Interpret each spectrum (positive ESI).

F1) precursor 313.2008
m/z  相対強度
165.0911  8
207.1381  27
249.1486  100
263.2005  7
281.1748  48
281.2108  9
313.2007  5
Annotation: Tentative composition C17H29O5+. Confidence 0.87. Eluted at 21.5 min.
Peaks:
  313.2007 C17H29O5+ precursor
  281.1748 C16H25O4+ (CH4O lost)
  249.1486 C15H21O3+ (C2H8O2 lost)
  207.1381 C13H19O2+ (C4H10O3 lost)
  165.0911 C10H13O2+ (C7H16O3 lost)

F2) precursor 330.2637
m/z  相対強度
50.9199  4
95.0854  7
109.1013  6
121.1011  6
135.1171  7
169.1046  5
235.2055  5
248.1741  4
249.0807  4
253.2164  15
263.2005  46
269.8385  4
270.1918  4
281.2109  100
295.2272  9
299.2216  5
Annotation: C18H36NO4+; most likely C18H32O4 as [M+NH4]+. No structure assigned. Confidence 0.94. Eluted at 21.5 min.
Peaks:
  299.2216 C17H31O4+ (CH5N lost)
  295.2272 C18H31O3+ (H2O + NH3 lost)
  281.2109 C17H29O3+ (CH7NO lost)
  263.2005 C17H27O2+ (CH9NO2 lost)
  253.2164 C16H29O2+ (C2H7NO2 lost)
  235.2055 C16H27O+ (C2H9NO3 lost)
  135.1171 C10H15+ (C8H21NO4 lost)
  121.1011 C9H13+
  109.1013 C8H13+
  95.0854 C7H11+

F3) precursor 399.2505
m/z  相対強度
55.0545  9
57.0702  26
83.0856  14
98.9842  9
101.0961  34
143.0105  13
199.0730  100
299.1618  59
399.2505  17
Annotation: C18H39O7P, seen as [M+H]+; assigned to Tri(butoxyethyl)phosphate, CCCCOCCOP(=O)(OCCOCCCC)OCCOCCCC. Class: Organic phosphoric acids and derivatives. Confidence 0.97. Eluted at 21.5 min.
Candidates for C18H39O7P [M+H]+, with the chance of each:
  Tri(butoxyethyl)phosphate, CCCCOCCOP(=O)(OCCOCCCC)OCCOCCCC, p=0.97
  not listed, p=0.03
Peaks:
  399.2505 C18H40O7P+ precursor
  299.1618 C12H28O6P+ (piece *OP(=O)(OCCOCCCC)OCCOCCCC)
  199.0730 C6H16O5P+
  143.0105 C2H8O5P+
  101.0961 C6H13O+ (piece *CCOCCCC)
  98.9842 H4O4P+
  83.0856 C6H11+
  57.0702 C4H9+ (piece *CCCC)
  55.0545 C4H7+

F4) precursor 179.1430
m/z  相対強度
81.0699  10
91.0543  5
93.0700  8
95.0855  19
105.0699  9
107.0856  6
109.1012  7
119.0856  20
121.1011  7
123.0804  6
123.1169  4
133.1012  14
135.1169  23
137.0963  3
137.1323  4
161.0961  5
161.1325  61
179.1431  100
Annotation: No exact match. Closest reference: 10-Hydroxydecanoic acid, O=C(O)CCCCCCCCCO ([M+H-2H2O]+ 153.1274), shifted by +26.0157 (+C2H2). That gives C12H19O+. Probably C2H2 more (two carbons and a double bond); the site is not known. The formula is firmer than the structure. Eluted at 21.5 min.
Peaks:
  179.1431 C12H19O+ precursor
  161.1325 C12H17+ (H2O lost)
  137.1323 C10H17+ (C2H2O lost)
  137.0963 C9H13O+ (C3H6 lost)
  135.1169 C10H15+ (C2H4O lost)
  133.1012 C10H13+ (C2H6O lost)
  123.0804 C8H11O+ (C4H8 lost)
  121.1011 C9H13+ (C3H6O lost)
  119.0856 C9H11+ (C3H8O lost)
  109.1012 C8H13+ (C4H6O lost)
  107.0856 C8H11+ (C4H8O lost)
  105.0699 C8H9+ (C4H10O lost)
  95.0855 C7H11+ (C5H8O lost)
  93.0700 C7H9+ (C5H10O lost)
  91.0543 C7H7+ (C5H12O lost)
  81.0699 C6H9+ (C6H10O lost)

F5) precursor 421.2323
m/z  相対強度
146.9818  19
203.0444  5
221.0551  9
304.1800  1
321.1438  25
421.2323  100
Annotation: C18H39NaO7P+; most likely C18H39O7P as [M+Na]+. No structure assigned. Class: Organic phosphoric acids and derivatives. Confidence 1.00. Eluted at 21.6 min.
Candidates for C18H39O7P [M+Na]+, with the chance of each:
  Tri(butoxyethyl)phosphate, CCCCOCCOP(=O)(OCCOCCCC)OCCOCCCC, p=0.17
  not listed, p=0.83
Peaks:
  421.2323 C18H39NaO7P+ precursor
  321.1438 C12H27NaO6P+ (C6H12O lost)
  221.0551 C6H15NaO5P+
  203.0444 C6H13NaO4P+
  146.9818 C2H5NaO4P+

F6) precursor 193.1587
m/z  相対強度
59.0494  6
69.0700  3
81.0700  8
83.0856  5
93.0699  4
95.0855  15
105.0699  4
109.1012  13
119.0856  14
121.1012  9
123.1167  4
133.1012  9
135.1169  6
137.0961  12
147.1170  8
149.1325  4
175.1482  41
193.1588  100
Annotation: The ion is C13H21O+. Confidence 1.00. Eluted at 21.6 min.
Peaks:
  193.1588 C13H21O+ precursor
  175.1482 C13H19+ (H2O lost)
  149.1325 C11H17+ (C2H4O lost)
  147.1170 C11H15+ (C2H6O lost)
  137.0961 C9H13O+ (C4H8 lost)
  135.1169 C10H15+ (C3H6O lost)
  133.1012 C10H13+ (C3H8O lost)
  123.1167 C9H15+ (C4H6O lost)
  121.1012 C9H13+ (C4H8O lost)
  119.0856 C9H11+ (C4H10O lost)
  109.1012 C8H13+ (C5H8O lost)
  105.0699 C8H9+ (C5H12O lost)
  95.0855 C7H11+ (C6H10O lost)
  93.0699 C7H9+ (C6H12O lost)
  83.0856 C6H11+ (C7H10O lost)
  81.0700 C6H9+ (C7H12O lost)
  69.0700 C5H9+ (C8H12O lost)
  59.0494 C3H7O+ (C10H14 lost)

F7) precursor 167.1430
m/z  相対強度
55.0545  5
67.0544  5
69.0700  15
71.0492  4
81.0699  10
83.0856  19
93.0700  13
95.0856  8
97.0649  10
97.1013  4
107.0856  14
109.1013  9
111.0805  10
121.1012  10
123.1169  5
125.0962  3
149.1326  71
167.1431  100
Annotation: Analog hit: 12-Hydroxy lauric acid | O=C(O)CCCCCCCCCCCO | [M+H-2H2O]+ | delta -14.0157 | -CH2. Ion formula C11H19O+. Eluted at 21.6 min.
Peaks:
  167.1431 C11H19O+ precursor
  149.1326 C11H17+ (H2O lost)
  125.0962 C8H13O+ (C3H6 lost)
  123.1169 C9H15+ (C2H4O lost)
  121.1012 C9H13+ (C2H6O lost)
  111.0805 C7H11O+ (C4H8 lost)
  109.1013 C8H13+ (C3H6O lost)
  107.0856 C8H11+ (C3H8O lost)
  97.1013 C7H13+ (C4H6O lost)
  97.0649 C6H9O+ (C5H10 lost)
  95.0856 C7H11+ (C4H8O lost)
  93.0700 C7H9+ (C4H10O lost)
  83.0856 C6H11+ (C5H8O lost)
  81.0699 C6H9+ (C5H10O lost)
  71.0492 C4H7O+ (C7H12 lost)
  69.0700 C5H9+ (C6H10O lost)
  67.0544 C5H7+ (C6H12O lost)
  55.0545 C4H7+ (C7H12O lost)

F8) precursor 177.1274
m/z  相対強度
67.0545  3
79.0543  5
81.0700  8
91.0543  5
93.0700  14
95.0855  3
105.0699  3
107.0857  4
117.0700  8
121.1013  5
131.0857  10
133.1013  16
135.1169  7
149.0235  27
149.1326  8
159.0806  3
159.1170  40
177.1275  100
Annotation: The ion is C12H17O+. Confidence 1.00. Eluted at 21.7 min.
Peaks:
  177.1275 C12H17O+ precursor
  159.1170 C12H15+ (H2O lost)
  149.1326 C11H17+ (CO lost)
  135.1169 C10H15+ (C2H2O lost)
  133.1013 C10H13+ (C2H4O lost)
  131.0857 C10H11+ (C2H6O lost)
  121.1013 C9H13+ (C3H4O lost)
  117.0700 C9H9+ (C3H8O lost)
  107.0857 C8H11+ (C4H6O lost)
  105.0699 C8H9+ (C4H8O lost)
  95.0855 C7H11+ (C5H6O lost)
  93.0700 C7H9+ (C5H8O lost)
  91.0543 C7H7+ (C5H10O lost)
  81.0700 C6H9+ (C6H8O lost)
  79.0543 C6H7+ (C6H10O lost)
  67.0545 C5H7+ (C7H10O lost)

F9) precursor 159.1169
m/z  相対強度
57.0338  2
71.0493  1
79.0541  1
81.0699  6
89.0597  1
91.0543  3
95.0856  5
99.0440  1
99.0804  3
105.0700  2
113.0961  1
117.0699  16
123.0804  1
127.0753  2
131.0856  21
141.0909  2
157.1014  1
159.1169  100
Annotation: The ion is C12H15+. Confidence 0.97. Eluted at 21.7 min.
Peaks:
  159.1169 C12H15+ precursor
  131.0856 C10H11+ (C2H4 lost)
  117.0699 C9H9+ (C3H6 lost)
  105.0700 C8H9+ (C4H6 lost)
  95.0856 C7H11+ (C5H4 lost)
  91.0543 C7H7+ (C5H8 lost)
  81.0699 C6H9+ (C6H6 lost)
  79.0541 C6H7+ (C6H8 lost)

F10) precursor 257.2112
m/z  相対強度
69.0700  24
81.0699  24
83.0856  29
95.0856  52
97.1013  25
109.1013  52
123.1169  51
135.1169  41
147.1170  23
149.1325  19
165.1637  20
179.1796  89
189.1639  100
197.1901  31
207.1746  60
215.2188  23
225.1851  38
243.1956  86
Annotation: C15H29O3+; most likely C15H28O3 as [M+H]+. No structure assigned. Confidence 0.98. Eluted at 21.7 min.
Peaks:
  243.1956 C14H27O3+ (CH2 lost)
  225.1851 C14H25O2+ (CH4O lost)
  207.1746 C14H23O+ (CH6O2 lost)
  197.1901 C13H25O+ (C2H4O2 lost)
  189.1639 C14H21+ (CH8O3 lost)
  179.1796 C13H23+ (C2H6O3 lost)
  165.1637 C12H21+ (C3H8O3 lost)
  135.1169 C10H15+ (C5H14O3 lost)
  123.1169 C9H15+ (C6H14O3 lost)
  109.1013 C8H13+ (C7H16O3 lost)
  97.1013 C7H13+ (C8H16O3 lost)
  95.0856 C7H11+ (C8H18O3 lost)
  83.0856 C6H11+ (C9H18O3 lost)
  81.0699 C6H9+ (C9H20O3 lost)
  69.0700 C5H9+ (C10H20O3 lost)

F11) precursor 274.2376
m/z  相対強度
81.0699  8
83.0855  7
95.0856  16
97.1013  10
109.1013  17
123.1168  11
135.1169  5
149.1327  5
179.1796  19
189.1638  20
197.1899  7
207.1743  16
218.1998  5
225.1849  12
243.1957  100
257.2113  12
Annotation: The ion is C15H32NO3+. Class: Fatty Acyls. Confidence 1.00. Eluted at 21.8 min.
Peaks:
  257.2113 C15H29O3+ (NH3 lost)
  243.1957 C14H27O3+ (CH5N lost)
  225.1849 C14H25O2+ (CH7NO lost)
  207.1743 C14H23O+ (CH9NO2 lost)
  197.1899 C13H25O+ (C2H7NO2 lost)
  189.1638 C14H21+ (CH11NO3 lost)
  179.1796 C13H23+ (C2H9NO3 lost)
  149.1327 C11H17+ (C4H15NO3 lost)
  135.1169 C10H15+ (C5H17NO3 lost)
  123.1168 C9H15+ (C6H17NO3 lost)
  109.1013 C8H13+ (C7H19NO3 lost)
  97.1013 C7H13+ (C8H19NO3 lost)
  95.0856 C7H11+ (C8H21NO3 lost)
  83.0855 C6H11+ (C9H21NO3 lost)
  81.0699 C6H9+ (C9H23NO3 lost)

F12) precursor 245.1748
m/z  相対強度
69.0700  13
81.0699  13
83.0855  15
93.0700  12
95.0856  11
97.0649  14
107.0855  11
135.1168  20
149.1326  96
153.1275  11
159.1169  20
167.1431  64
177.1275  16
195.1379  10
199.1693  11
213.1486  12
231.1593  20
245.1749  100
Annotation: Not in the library, but it fragments like Dodecanedioic acid (O=C(O)CCCCCCCCCCC(=O)O) offset by +14.0157 = +CH2. Ion C13H25O4+, neutral C13H24O4. Likely change: one more CH2 (methylated form or homolog). The link is tentative. Eluted at 21.8 min.
Peaks:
  245.1749 C13H25O4+ precursor
  231.1593 C12H23O4+ (CH2 lost)
  213.1486 C12H21O3+ (CH4O lost)
  199.1693 C12H23O2+ (CH2O2 lost)
  195.1379 C12H19O2+ (CH6O2 lost)
  177.1275 C12H17O+ (CH8O3 lost)
  167.1431 C11H19O+ (C2H6O3 lost)
  159.1169 C12H15+ (CH10O4 lost)
  149.1326 C11H17+ (C2H8O4 lost)
  135.1168 C10H15+ (C3H10O4 lost)
  107.0855 C8H11+ (C5H14O4 lost)
  97.0649 C6H9O+ (C7H16O3 lost)
  95.0856 C7H11+ (C6H14O4 lost)
  93.0700 C7H9+ (C6H16O4 lost)
  83.0855 C6H11+ (C7H14O4 lost)
  81.0699 C6H9+ (C7H16O4 lost)
  69.0700 C5H9+ (C8H16O4 lost)

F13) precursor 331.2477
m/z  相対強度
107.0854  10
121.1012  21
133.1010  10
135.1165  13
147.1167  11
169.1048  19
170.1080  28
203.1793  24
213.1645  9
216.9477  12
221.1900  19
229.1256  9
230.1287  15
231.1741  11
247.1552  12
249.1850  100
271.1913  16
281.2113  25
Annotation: C18H35O5+; most likely C18H34O5 as [M+H]+. No structure assigned. Class: Fatty Acyls. Confidence 0.95. Eluted at 21.8 min.
Candidates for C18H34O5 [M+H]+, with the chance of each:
  COC(=O)CCCCCCCC(O)CCCCCCC(=O)OC (in silico), p=0.12
  not listed, p=0.88
Peaks:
  281.2113 C17H29O3+ (CH6O2 lost)
  271.1913 C15H27O4+ (C3H8O lost)
  249.1850 C16H25O2+ (C2H10O3 lost)
  231.1741 C16H23O+ (C2H12O4 lost)
  221.1900 C15H25O+ (C3H10O4 lost)
  213.1645 C16H21+ (C2H14O5 lost)
  203.1793 C15H23+ (C3H12O5 lost)
  147.1167 C11H15+ (C7H20O5 lost)
  135.1165 C10H15+ (C8H20O5 lost)
  133.1010 C10H13+ (C8H22O5 lost)
  121.1012 C9H13+
  107.0854 C8H11+

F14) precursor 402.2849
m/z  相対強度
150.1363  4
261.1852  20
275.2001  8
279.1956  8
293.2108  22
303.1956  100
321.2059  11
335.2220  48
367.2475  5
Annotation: C21H40NO6+; most likely C21H36O6 as [M+NH4]+. No structure assigned. Confidence 0.96. Eluted at 21.9 min.
Peaks:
  367.2475 C21H35O5+ (H2O + NH3 lost)
  335.2220 C20H31O4+ (CH9NO2 lost)
  321.2059 C19H29O4+ (C2H11NO2 lost)
  303.1956 C19H27O3+ (C2H13NO3 lost)
  293.2108 C18H29O3+ (C3H11NO3 lost)
  275.2001 C18H27O2+ (C3H13NO4 lost)

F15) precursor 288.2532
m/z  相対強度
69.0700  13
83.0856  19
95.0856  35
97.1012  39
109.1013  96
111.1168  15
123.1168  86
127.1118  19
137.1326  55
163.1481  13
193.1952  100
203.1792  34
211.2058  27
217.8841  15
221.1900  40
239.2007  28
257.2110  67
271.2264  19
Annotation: The ion is C16H34NO3+. Confidence 1.00. Eluted at 21.9 min.
Peaks:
  271.2264 C16H31O3+ (NH3 lost)
  257.2110 C15H29O3+ (CH5N lost)
  239.2007 C15H27O2+ (CH7NO lost)
  221.1900 C15H25O+ (CH9NO2 lost)
  211.2058 C14H27O+ (C2H7NO2 lost)
  203.1792 C15H23+ (CH11NO3 lost)
  193.1952 C14H25+ (C2H9NO3 lost)
  137.1326 C10H17+ (C6H17NO3 lost)
  127.1118 C8H15O+ (C8H19NO2 lost)
  123.1168 C9H15+ (C7H19NO3 lost)
  111.1168 C8H15+ (C8H19NO3 lost)
  109.1013 C8H13+ (C8H21NO3 lost)
  97.1012 C7H13+ (C9H21NO3 lost)
  95.0856 C7H11+ (C9H23NO3 lost)
  83.0856 C6H11+
  69.0700 C5H9+

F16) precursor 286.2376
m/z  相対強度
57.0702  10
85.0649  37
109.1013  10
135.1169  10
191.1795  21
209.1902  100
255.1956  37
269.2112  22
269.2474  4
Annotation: The ion is C16H32NO3+. Confidence 1.00. Eluted at 21.9 min.
Peaks:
  269.2112 C16H29O3+ (NH3 lost)
  255.1956 C15H27O3+ (CH5N lost)
  209.1902 C14H25O+ (C2H7NO2 lost)
  191.1795 C14H23+ (C2H9NO3 lost)
  135.1169 C10H15+ (C6H17NO3 lost)
  109.1013 C8H13+ (C8H19NO3 lost)
  85.0649 C5H9O+
  57.0702 C4H9+

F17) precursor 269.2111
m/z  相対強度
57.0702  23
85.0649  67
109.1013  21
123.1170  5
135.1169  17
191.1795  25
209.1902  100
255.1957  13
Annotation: The ion is C16H29O3+. Confidence 0.99. Co-elutes with F16, which gives this ion as a fragment: possibly formed in the source. Eluted at 21.9 min.
Peaks:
  255.1957 C15H27O3+ (CH2 lost)
  209.1902 C14H25O+ (C2H4O2 lost)
  191.1795 C14H23+ (C2H6O3 lost)
  135.1169 C10H15+ (C6H14O3 lost)
  123.1170 C9H15+ (C7H14O3 lost)
  109.1013 C8H13+ (C8H16O3 lost)
  85.0649 C5H9O+ (C11H20O2 lost)
  57.0702 C4H9+

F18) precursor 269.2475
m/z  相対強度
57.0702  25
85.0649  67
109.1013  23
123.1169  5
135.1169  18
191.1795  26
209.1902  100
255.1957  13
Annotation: The ion is C17H33O2+. Confidence 0.99. Eluted at 21.9 min.
Peaks:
  209.1902 C14H25O+ (C3H8O lost)
  191.1795 C14H23+ (C3H10O2 lost)
  135.1169 C10H15+ (C7H18O2 lost)
  123.1169 C9H15+ (C8H18O2 lost)
  109.1013 C8H13+ (C9H20O2 lost)
  85.0649 C5H9O+ (C12H24O lost)
  57.0702 C4H9+

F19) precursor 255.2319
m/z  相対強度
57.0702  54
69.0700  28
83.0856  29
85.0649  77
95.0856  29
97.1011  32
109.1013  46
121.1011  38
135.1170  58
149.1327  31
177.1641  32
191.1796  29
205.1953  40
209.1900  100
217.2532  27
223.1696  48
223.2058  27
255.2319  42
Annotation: The ion is C16H31O2+. Class: Fatty Acyls. Confidence 1.00. Eluted at 22.0 min.
Peaks:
  255.2319 C16H31O2+ precursor
  223.2058 C15H27O+ (CH4O lost)
  209.1900 C14H25O+ (C2H6O lost)
  205.1953 C15H25+ (CH6O2 lost)
  191.1796 C14H23+ (C2H8O2 lost)
  177.1641 C13H21+ (C3H10O2 lost)
  135.1170 C10H15+ (C6H16O2 lost)
  121.1011 C9H13+ (C7H18O2 lost)
  109.1013 C8H13+ (C8H18O2 lost)
  97.1011 C7H13+ (C9H18O2 lost)
  95.0856 C7H11+ (C9H20O2 lost)
  85.0649 C5H9O+ (C11H22O lost)
  83.0856 C6H11+ (C10H20O2 lost)
  69.0700 C5H9+ (C11H22O2 lost)
  57.0702 C4H9+ (C12H22O2 lost)

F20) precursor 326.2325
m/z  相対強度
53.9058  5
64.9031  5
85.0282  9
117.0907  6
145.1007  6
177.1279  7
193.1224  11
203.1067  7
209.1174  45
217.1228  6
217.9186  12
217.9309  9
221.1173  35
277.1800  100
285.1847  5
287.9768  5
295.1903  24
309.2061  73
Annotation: C18H32NO4+; most likely C18H28O4 as [M+NH4]+. No structure assigned. Confidence 0.93. Eluted at 22.0 min.
Peaks:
  309.2061 C18H29O4+ (NH3 lost)
  295.1903 C17H27O4+ (CH5N lost)
  277.1800 C17H25O3+ (CH7NO lost)
  209.1174 C12H17O3+ (C6H15NO lost)
  193.1224 C12H17O2+ (C6H15NO2 lost)
  177.1279 C12H17O+ (C6H15NO3 lost)
  145.1007 C11H13+ (C7H19NO4 lost)
  117.0907 C6H13O2+
  85.0282 C4H5O2+

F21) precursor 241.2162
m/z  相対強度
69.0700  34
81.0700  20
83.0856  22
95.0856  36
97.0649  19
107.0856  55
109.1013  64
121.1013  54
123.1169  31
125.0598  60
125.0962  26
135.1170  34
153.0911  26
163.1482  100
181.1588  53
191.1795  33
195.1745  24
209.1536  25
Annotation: C15H29O2+; most likely C15H28O2 as [M+H]+. No structure assigned. Confidence 0.92. Eluted at 22.0 min.
Peaks:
  195.1745 C13H23O+ (C2H6O lost)
  191.1795 C14H23+ (CH6O2 lost)
  181.1588 C12H21O+ (C3H8O lost)
  163.1482 C12H19+ (C3H10O2 lost)
  125.0962 C8H13O+ (C7H16O lost)
  123.1169 C9H15+ (C6H14O2 lost)
  121.1013 C9H13+ (C6H16O2 lost)
  109.1013 C8H13+ (C7H16O2 lost)
  107.0856 C8H11+ (C7H18O2 lost)
  97.0649 C6H9O+ (C9H20O lost)
  95.0856 C7H11+ (C8H18O2 lost)
  83.0856 C6H11+ (C9H18O2 lost)
  81.0700 C6H9+ (C9H20O2 lost)
  69.0700 C5H9+ (C10H20O2 lost)

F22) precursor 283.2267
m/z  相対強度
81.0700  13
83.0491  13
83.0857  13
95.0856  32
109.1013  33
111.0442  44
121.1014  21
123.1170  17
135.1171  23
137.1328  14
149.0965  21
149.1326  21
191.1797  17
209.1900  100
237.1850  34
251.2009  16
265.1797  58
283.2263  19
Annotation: The ion is C17H31O3+. Confidence 0.99. Eluted at 22.1 min.
Peaks:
  283.2263 C17H31O3+ precursor
  251.2009 C16H27O2+ (CH4O lost)
  237.1850 C15H25O2+ (C2H6O lost)
  209.1900 C14H25O+ (C3H6O2 lost)
  191.1797 C14H23+ (C3H8O3 lost)
  149.1326 C11H17+ (C6H14O3 lost)
  149.0965 C10H13O+ (C7H18O2 lost)
  137.1328 C10H17+ (C7H14O3 lost)
  135.1171 C10H15+ (C7H16O3 lost)
  123.1170 C9H15+ (C8H16O3 lost)
  121.1014 C9H13+ (C8H18O3 lost)
  111.0442 C6H7O2+ (C11H24O lost)
  109.1013 C8H13+ (C9H18O3 lost)
  95.0856 C7H11+ (C10H20O3 lost)
  83.0857 C6H11+
  83.0491 C5H7O+
  81.0700 C6H9+

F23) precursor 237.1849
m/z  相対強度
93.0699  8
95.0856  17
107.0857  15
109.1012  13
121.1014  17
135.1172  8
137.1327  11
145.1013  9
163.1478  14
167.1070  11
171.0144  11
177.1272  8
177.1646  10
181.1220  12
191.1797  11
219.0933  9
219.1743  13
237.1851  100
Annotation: The ion is C15H25O2+. Confidence 1.00. Eluted at 22.1 min.
Peaks:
  237.1851 C15H25O2+ precursor
  219.1743 C15H23O+ (H2O lost)
  191.1797 C14H23+ (CH2O2 lost)
  181.1220 C11H17O2+ (C4H8 lost)
  177.1646 C13H21+ (C2H4O2 lost)
  177.1272 C12H17O+ (C3H8O lost)
  167.1070 C10H15O2+ (C5H10 lost)
  163.1478 C12H19+ (C3H6O2 lost)
  137.1327 C10H17+ (C5H8O2 lost)
  135.1172 C10H15+ (C5H10O2 lost)
  121.1014 C9H13+ (C6H12O2 lost)
  109.1012 C8H13+ (C7H12O2 lost)
  107.0857 C8H11+ (C7H14O2 lost)
  95.0856 C7H11+ (C8H14O2 lost)
  93.0699 C7H9+ (C8H16O2 lost)

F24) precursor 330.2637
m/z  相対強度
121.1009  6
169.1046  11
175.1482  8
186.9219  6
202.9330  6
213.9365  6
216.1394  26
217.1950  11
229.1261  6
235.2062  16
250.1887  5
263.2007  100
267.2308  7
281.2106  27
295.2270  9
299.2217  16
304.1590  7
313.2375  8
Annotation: The ion is C18H36NO4+. Confidence 0.97. Eluted at 22.2 min.
Peaks:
  313.2375 C18H33O4+ (NH3 lost)
  299.2217 C17H31O4+ (CH5N lost)
  295.2270 C18H31O3+ (H2O + NH3 lost)
  281.2106 C17H29O3+ (CH7NO lost)
  263.2007 C17H27O2+ (CH9NO2 lost)
  235.2062 C16H27O+ (C2H9NO3 lost)
  217.1950 C16H25+ (C2H11NO4 lost)
  175.1482 C13H19+ (C5H17NO4 lost)
  121.1009 C9H13+

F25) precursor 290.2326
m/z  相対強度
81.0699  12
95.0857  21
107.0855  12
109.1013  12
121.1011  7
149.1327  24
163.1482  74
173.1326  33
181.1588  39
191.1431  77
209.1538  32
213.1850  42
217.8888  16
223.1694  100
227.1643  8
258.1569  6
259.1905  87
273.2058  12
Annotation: C15H32NO4+; most likely C15H28O4 as [M+NH4]+. No structure assigned. Class: Fatty Acyls. Confidence 0.99. Eluted at 22.2 min.
Peaks:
  273.2058 C15H29O4+ (NH3 lost)
  259.1905 C14H27O4+ (CH5N lost)
  227.1643 C13H23O3+ (C2H9NO lost)
  223.1694 C14H23O2+ (CH9NO2 lost)
  213.1850 C13H25O2+ (C2H7NO2 lost)
  209.1538 C13H21O2+ (C2H11NO2 lost)
  191.1431 C13H19O+ (C2H13NO3 lost)
  181.1588 C12H21O+ (C3H11NO3 lost)
  173.1326 C13H17+ (C2H15NO4 lost)
  163.1482 C12H19+ (C3H13NO4 lost)
  149.1327 C11H17+ (C4H15NO4 lost)
  121.1011 C9H13+ (C6H19NO4 lost)
  109.1013 C8H13+ (C7H19NO4 lost)
  107.0855 C8H11+ (C7H21NO4 lost)
  95.0857 C7H11+ (C8H21NO4 lost)
  81.0699 C6H9+

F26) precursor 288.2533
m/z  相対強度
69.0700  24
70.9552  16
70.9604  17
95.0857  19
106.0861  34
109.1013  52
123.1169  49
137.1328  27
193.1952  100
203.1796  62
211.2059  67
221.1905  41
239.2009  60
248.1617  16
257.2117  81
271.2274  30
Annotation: The ion is C16H34NO3+. Confidence 1.00. Eluted at 22.2 min.
Peaks:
  271.2274 C16H31O3+ (NH3 lost)
  257.2117 C15H29O3+ (CH5N lost)
  239.2009 C15H27O2+ (CH7NO lost)
  221.1905 C15H25O+ (CH9NO2 lost)
  211.2059 C14H27O+ (C2H7NO2 lost)
  203.1796 C15H23+ (CH11NO3 lost)
  193.1952 C14H25+ (C2H9NO3 lost)
  137.1328 C10H17+ (C6H17NO3 lost)
  123.1169 C9H15+ (C7H19NO3 lost)
  109.1013 C8H13+ (C8H21NO3 lost)
  95.0857 C7H11+ (C9H23NO3 lost)
  69.0700 C5H9+

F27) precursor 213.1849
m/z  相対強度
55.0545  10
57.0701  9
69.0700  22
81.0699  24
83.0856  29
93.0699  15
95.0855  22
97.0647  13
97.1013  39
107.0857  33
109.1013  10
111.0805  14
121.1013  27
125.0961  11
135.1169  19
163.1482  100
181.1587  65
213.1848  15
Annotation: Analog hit: 12-Hydroxy lauric acid | O=C(O)CCCCCCCCCCCO | [M+H-H2O]+ | delta +14.0157 | +CH2. Ion formula C13H25O2+. Suggests one more CH2 (methylated form or homolog). The scaffold is a hypothesis. May be an in-source fragment of F25. Eluted at 22.3 min.
Peaks:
  213.1848 C13H25O2+ precursor
  181.1587 C12H21O+ (CH4O lost)
  163.1482 C12H19+ (CH6O2 lost)
  135.1169 C10H15+ (C3H10O2 lost)
  125.0961 C8H13O+ (C5H12O lost)
  111.0805 C7H11O+ (C6H14O lost)
  109.1013 C8H13+ (C5H12O2 lost)
  107.0857 C8H11+ (C5H14O2 lost)
  97.1013 C7H13+ (C6H12O2 lost)
  97.0647 C6H9O+ (C7H16O lost)
  95.0855 C7H11+ (C6H14O2 lost)
  93.0699 C7H9+ (C6H16O2 lost)
  83.0856 C6H11+ (C7H14O2 lost)
  81.0699 C6H9+ (C7H16O2 lost)
  69.0700 C5H9+ (C8H16O2 lost)
  57.0701 C4H9+ (C9H16O2 lost)
  55.0545 C4H7+ (C9H18O2 lost)

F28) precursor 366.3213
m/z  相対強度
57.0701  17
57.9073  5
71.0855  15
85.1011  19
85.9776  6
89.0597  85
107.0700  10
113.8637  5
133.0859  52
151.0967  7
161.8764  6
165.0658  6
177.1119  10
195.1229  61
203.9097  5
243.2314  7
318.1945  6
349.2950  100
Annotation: C19H44NO5+; most likely C19H40O5 as [M+NH4]+. No structure assigned. Class: Organooxygen compounds. Confidence 0.98. Eluted at 22.3 min.
Candidates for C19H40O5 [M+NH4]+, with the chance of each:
  2-[2-[2-(2-undecoxyethoxy)ethoxy]ethoxy]ethanol, CCCCCCCCCCCOCCOCCOCCOCCO, p=0.50
  2-[2-[2-[2-(9-methyldecoxy)ethoxy]ethoxy]ethoxy]ethanol, CC(C)CCCCCCCCOCCOCCOCCOCCO, p=0.04
  not listed, p=0.46
Peaks:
  349.2950 C19H41O5+ (NH3 lost)
  195.1229 C8H19O5+ (C11H25N lost)
  151.0967 C6H15O4+
  107.0700 C4H11O3+
  85.1011 C6H13+
  71.0855 C5H11+
  57.0701 C4H9+

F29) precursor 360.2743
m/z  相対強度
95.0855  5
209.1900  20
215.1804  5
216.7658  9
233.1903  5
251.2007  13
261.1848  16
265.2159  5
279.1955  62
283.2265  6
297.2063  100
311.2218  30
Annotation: The ion is C19H38NO5+. Confidence 1.00. Eluted at 22.4 min.
Peaks:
  311.2218 C18H31O4+ (CH7NO lost)
  297.2063 C17H29O4+ (C2H9NO lost)
  283.2265 C17H31O3+ (C2H7NO2 lost)
  279.1955 C17H27O3+ (C2H11NO2 lost)
  265.2159 C17H29O2+ (C2H9NO3 lost)
  261.1848 C17H25O2+ (C2H13NO3 lost)
  251.2007 C16H27O2+ (C3H11NO3 lost)
  233.1903 C16H25O+ (C3H13NO4 lost)
  215.1804 C16H23+ (C3H15NO5 lost)
  209.1900 C14H25O+ (C5H13NO4 lost)
  95.0855 C7H11+

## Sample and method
Source given for the study: environmental samples
Sample: method: laboratory 24; extract: PPL solid-phase extraction; material: marine dissolved organic matter, PPL extract
Study: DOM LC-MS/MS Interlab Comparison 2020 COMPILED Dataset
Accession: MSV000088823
